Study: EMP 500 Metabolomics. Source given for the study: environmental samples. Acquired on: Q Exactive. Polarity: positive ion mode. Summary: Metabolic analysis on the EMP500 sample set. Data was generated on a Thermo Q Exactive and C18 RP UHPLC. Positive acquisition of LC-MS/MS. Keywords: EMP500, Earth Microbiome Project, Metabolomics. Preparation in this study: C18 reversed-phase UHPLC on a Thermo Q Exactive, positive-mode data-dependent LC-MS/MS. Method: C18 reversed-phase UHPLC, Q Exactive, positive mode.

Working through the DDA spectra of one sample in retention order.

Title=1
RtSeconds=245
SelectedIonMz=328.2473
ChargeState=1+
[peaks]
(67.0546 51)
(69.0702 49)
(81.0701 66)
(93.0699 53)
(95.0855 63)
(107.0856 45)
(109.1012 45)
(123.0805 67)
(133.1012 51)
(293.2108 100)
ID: Ion C18H34NO4+, likely [M+NH4]+ of C18H30O4; structure open. Likely class: Fatty Acyls.
Annotated peaks: m/z 67.0546 C5H7+; m/z 69.0702 C5H9+; m/z 81.0701 C6H9+; m/z 93.0699 C7H9+; m/z 95.0855 C7H11+; m/z 107.0856 C8H11+; m/z 109.1012 C8H13+; m/z 123.0805 C8H11O+; m/z 133.1012 C10H13+; m/z 293.2108 C18H29O3+

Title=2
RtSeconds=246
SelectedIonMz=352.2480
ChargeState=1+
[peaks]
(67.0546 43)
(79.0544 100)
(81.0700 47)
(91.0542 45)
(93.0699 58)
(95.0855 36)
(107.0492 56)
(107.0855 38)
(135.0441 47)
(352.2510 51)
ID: Composition C20H34NO4+; not identified further.
Annotated peaks: m/z 67.0546 C5H7+; m/z 79.0544 C6H7+; m/z 81.0700 C6H9+; m/z 91.0542 C7H7+; m/z 93.0699 C7H9+; m/z 95.0855 C7H11+; m/z 107.0492 C7H7O+; m/z 107.0855 C8H11+; m/z 135.0441 C8H7O2+; m/z 352.2510 precursor

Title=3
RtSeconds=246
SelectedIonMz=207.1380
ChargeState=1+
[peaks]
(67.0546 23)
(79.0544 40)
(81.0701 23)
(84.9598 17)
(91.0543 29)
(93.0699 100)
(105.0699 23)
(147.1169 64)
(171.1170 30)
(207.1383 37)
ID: Composition C13H19O2+; not identified further.
Annotated peaks: m/z 67.0546 C5H7+; m/z 79.0544 C6H7+; m/z 81.0701 C6H9+; m/z 91.0543 C7H7+; m/z 93.0699 C7H9+; m/z 105.0699 C8H9+; m/z 147.1169 C11H15+; m/z 171.1170 C13H15+; m/z 207.1383 precursor

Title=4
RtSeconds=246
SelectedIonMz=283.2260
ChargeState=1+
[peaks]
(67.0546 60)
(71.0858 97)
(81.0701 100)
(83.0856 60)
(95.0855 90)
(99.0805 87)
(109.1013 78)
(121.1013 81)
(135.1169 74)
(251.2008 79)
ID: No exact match. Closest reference: FA 18:3;O ([M+H]+ 295.2268), shifted by -12.0000 (-C). So [M+H]+ of C17H30O3. Treat the relationship as a lead only.
Annotated peaks: m/z 67.0546 C5H7+; m/z 71.0858 C5H11+; m/z 81.0701 C6H9+; m/z 83.0856 C6H11+; m/z 95.0855 C7H11+; m/z 99.0805 C6H11O+; m/z 109.1013 C8H13+; m/z 121.1013 C9H13+; m/z 135.1169 C10H15+

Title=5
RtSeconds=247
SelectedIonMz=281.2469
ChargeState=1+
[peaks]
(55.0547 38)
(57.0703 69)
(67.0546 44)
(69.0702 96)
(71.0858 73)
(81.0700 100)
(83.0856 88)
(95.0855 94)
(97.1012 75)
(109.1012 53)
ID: Composition C18H33O2+; not identified further. Likely class: Fatty Acyls.
Annotated peaks: m/z 55.0547 C4H7+; m/z 57.0703 C4H9+; m/z 67.0546 C5H7+; m/z 69.0702 C5H9+; m/z 71.0858 C5H11+; m/z 81.0700 C6H9+; m/z 83.0856 C6H11+; m/z 95.0855 C7H11+; m/z 97.1012 C7H13+; m/z 109.1012 C8H13+

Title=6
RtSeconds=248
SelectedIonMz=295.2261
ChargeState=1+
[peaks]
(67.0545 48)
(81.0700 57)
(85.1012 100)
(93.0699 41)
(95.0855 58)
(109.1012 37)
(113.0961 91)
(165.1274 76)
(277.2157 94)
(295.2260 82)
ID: Composition C18H31O3+; not identified further.
Annotated peaks: m/z 67.0545 C5H7+; m/z 81.0700 C6H9+; m/z 85.1012 C6H13+; m/z 93.0699 C7H9+; m/z 95.0855 C7H11+; m/z 109.1012 C8H13+; m/z 113.0961 C7H13O+; m/z 165.1274 C11H17O+; m/z 277.2157 C18H29O2+; m/z 295.2260 precursor

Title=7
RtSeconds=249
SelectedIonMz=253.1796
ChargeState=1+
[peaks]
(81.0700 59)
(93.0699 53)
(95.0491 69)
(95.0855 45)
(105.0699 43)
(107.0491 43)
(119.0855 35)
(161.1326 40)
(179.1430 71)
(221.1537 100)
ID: Ion C15H25O3+, likely [M+H]+ of C15H24O3; structure open.
Annotated peaks: m/z 81.0700 C6H9+; m/z 93.0699 C7H9+; m/z 95.0491 C6H7O+; m/z 95.0855 C7H11+; m/z 105.0699 C8H9+; m/z 107.0491 C7H7O+; m/z 119.0855 C9H11+; m/z 161.1326 C12H17+; m/z 179.1430 C12H19O+; m/z 221.1537 C14H21O2+

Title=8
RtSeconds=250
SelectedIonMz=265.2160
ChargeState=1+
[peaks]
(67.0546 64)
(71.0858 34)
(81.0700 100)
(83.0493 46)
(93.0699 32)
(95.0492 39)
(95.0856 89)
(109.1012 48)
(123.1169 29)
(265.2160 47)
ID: Composition C17H29O2+; not identified further.
Annotated peaks: m/z 67.0546 C5H7+; m/z 71.0858 C5H11+; m/z 81.0700 C6H9+; m/z 83.0493 C5H7O+; m/z 93.0699 C7H9+; m/z 95.0492 C6H7O+; m/z 95.0856 C7H11+; m/z 109.1012 C8H13+; m/z 123.1169 C9H15+; m/z 265.2160 precursor

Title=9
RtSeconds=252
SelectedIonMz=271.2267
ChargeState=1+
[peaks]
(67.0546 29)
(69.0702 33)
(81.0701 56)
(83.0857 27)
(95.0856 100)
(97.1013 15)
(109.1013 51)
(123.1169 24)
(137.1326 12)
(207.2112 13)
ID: Composition C16H31O3+; not identified further.
Annotated peaks: m/z 67.0546 C5H7+; m/z 69.0702 C5H9+; m/z 81.0701 C6H9+; m/z 83.0857 C6H11+; m/z 95.0856 C7H11+; m/z 97.1013 C7H13+; m/z 109.1013 C8H13+; m/z 123.1169 C9H15+; m/z 137.1326 C10H17+; m/z 207.2112 C15H27+

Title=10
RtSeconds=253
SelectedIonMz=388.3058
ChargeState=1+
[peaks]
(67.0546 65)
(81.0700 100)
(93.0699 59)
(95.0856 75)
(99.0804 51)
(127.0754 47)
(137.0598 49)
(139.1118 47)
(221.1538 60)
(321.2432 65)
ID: Composition C21H42NO5+; not identified further. This ion alone may not settle the call.
Annotated peaks: m/z 67.0546 C5H7+; m/z 81.0700 C6H9+; m/z 93.0699 C7H9+; m/z 95.0856 C7H11+; m/z 99.0804 C6H11O+; m/z 127.0754 C7H11O2+; m/z 137.0598 C8H9O2+; m/z 139.1118 C9H15O+; m/z 321.2432 C20H33O3+

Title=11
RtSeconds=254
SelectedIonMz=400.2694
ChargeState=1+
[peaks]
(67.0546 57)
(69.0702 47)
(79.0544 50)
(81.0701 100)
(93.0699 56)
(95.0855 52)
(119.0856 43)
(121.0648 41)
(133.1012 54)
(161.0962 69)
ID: Ion C21H38NO6+, likely [M+NH4]+ of C21H34O6; structure open.
Annotated peaks: m/z 67.0546 C5H7+; m/z 69.0702 C5H9+; m/z 79.0544 C6H7+; m/z 81.0701 C6H9+; m/z 93.0699 C7H9+; m/z 95.0855 C7H11+; m/z 119.0856 C9H11+; m/z 121.0648 C8H9O+; m/z 133.1012 C10H13+; m/z 161.0962 C11H13O+
Candidates for C21H34O6 [M+NH4]+, with the chance of each: 0.31 CCCCC(O)CC(O)C=CC1C(O)CC(=O)C1CCCCC=CC(=O)O; 0.69 none of these

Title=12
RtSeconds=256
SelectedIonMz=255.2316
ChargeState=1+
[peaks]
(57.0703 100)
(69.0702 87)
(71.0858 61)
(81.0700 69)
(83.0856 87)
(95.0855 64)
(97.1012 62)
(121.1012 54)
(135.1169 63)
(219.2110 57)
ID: Composition C16H31O2+; not identified further. Likely class: Fatty Acyls.
Annotated peaks: m/z 57.0703 C4H9+; m/z 69.0702 C5H9+; m/z 71.0858 C5H11+; m/z 81.0700 C6H9+; m/z 83.0856 C6H11+; m/z 95.0855 C7H11+; m/z 97.1012 C7H13+; m/z 121.1012 C9H13+; m/z 135.1169 C10H15+; m/z 219.2110 C16H27+

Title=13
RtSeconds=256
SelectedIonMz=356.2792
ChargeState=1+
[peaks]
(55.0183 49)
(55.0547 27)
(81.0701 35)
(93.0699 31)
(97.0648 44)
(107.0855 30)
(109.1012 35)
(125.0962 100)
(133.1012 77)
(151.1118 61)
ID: Ion C20H38NO4+, likely [M+NH4]+ of C20H34O4; structure open.
Annotated peaks: m/z 55.0183 C3H3O+; m/z 55.0547 C4H7+; m/z 81.0701 C6H9+; m/z 93.0699 C7H9+; m/z 97.0648 C6H9O+; m/z 107.0855 C8H11+; m/z 109.1012 C8H13+; m/z 125.0962 C8H13O+; m/z 133.1012 C10H13+; m/z 151.1118 C10H15O+

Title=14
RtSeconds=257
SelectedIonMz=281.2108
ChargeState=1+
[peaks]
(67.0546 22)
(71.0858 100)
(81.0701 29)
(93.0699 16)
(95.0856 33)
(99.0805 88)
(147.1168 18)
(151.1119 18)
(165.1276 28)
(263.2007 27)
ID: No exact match. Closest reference: FA 18:3;O ([M+H]+ 295.2268), shifted by -14.0157 (-CH2). So [M+H]+ of C17H28O3. Most simply one CH2 fewer (demethylated form or lower homolog), position undetermined. The formula is firmer than the structure.
Annotated peaks: m/z 67.0546 C5H7+; m/z 71.0858 C5H11+; m/z 81.0701 C6H9+; m/z 93.0699 C7H9+; m/z 95.0856 C7H11+; m/z 99.0805 C6H11O+; m/z 147.1168 C11H15+; m/z 151.1119 C10H15O+; m/z 165.1276 C11H17O+; m/z 263.2007 C17H27O2+

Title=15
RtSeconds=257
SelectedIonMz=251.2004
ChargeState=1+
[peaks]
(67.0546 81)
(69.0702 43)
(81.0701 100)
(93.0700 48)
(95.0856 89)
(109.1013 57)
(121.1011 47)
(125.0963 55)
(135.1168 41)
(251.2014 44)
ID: Composition C16H27O2+; not identified further.
Annotated peaks: m/z 67.0546 C5H7+; m/z 69.0702 C5H9+; m/z 81.0701 C6H9+; m/z 93.0700 C7H9+; m/z 95.0856 C7H11+; m/z 109.1013 C8H13+; m/z 121.1011 C9H13+; m/z 125.0963 C8H13O+; m/z 135.1168 C10H15+; m/z 251.2014 precursor

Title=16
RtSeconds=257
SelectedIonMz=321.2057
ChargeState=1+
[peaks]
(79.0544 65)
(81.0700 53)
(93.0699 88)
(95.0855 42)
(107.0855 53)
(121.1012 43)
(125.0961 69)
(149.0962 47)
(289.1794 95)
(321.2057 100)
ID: Composition C19H29O4+; not identified further.
Annotated peaks: m/z 79.0544 C6H7+; m/z 81.0700 C6H9+; m/z 93.0699 C7H9+; m/z 95.0855 C7H11+; m/z 107.0855 C8H11+; m/z 121.1012 C9H13+; m/z 125.0961 C8H13O+; m/z 149.0962 C10H13O+; m/z 289.1794 C18H25O3+; m/z 321.2057 precursor

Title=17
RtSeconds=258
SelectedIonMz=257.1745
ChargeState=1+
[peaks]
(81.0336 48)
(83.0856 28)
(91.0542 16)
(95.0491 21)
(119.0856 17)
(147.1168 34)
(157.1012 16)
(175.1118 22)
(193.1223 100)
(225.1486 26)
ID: Ion C14H25O4+, likely [M+H]+ of C14H24O4; structure open.
Annotated peaks: m/z 81.0336 C5H5O+; m/z 83.0856 C6H11+; m/z 91.0542 C7H7+; m/z 95.0491 C6H7O+; m/z 119.0856 C9H11+; m/z 147.1168 C11H15+; m/z 157.1012 C12H13+; m/z 175.1118 C12H15O+; m/z 193.1223 C12H17O2+; m/z 225.1486 C13H21O3+

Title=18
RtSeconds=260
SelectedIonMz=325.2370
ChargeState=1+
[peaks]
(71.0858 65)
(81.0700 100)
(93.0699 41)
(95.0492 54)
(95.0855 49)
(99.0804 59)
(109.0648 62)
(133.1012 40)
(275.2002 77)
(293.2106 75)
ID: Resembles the [M+H]+ spectrum of FA 18:3;O (m/z 295.2268); the precursor differs by +CH2O. Ion C19H33O4+, neutral C19H32O4. The formula is firmer than the structure.
Annotated peaks: m/z 71.0858 C5H11+; m/z 81.0700 C6H9+; m/z 93.0699 C7H9+; m/z 95.0492 C6H7O+; m/z 95.0855 C7H11+; m/z 99.0804 C6H11O+; m/z 109.0648 C7H9O+; m/z 133.1012 C10H13+

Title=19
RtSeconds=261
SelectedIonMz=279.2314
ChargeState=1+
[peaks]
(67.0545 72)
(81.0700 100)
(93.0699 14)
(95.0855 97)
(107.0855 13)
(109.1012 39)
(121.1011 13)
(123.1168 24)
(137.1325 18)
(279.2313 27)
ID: Composition C18H31O2+; not identified further. Likely class: Fatty Acyls.
Annotated peaks: m/z 67.0545 C5H7+; m/z 81.0700 C6H9+; m/z 93.0699 C7H9+; m/z 95.0855 C7H11+; m/z 107.0855 C8H11+; m/z 109.1012 C8H13+; m/z 121.1011 C9H13+; m/z 123.1168 C9H15+; m/z 137.1325 C10H17+; m/z 279.2313 precursor

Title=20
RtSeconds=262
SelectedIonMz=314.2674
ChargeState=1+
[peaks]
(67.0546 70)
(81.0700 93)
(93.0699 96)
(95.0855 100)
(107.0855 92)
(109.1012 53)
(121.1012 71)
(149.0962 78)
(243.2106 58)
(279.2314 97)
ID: Ion C18H36NO3+, likely [M+NH4]+ of C18H32O3; structure open.
Annotated peaks: m/z 67.0546 C5H7+; m/z 81.0700 C6H9+; m/z 93.0699 C7H9+; m/z 95.0855 C7H11+; m/z 107.0855 C8H11+; m/z 109.1012 C8H13+; m/z 121.1012 C9H13+; m/z 149.0962 C10H13O+; m/z 243.2106 C18H27+; m/z 279.2314 C18H31O2+
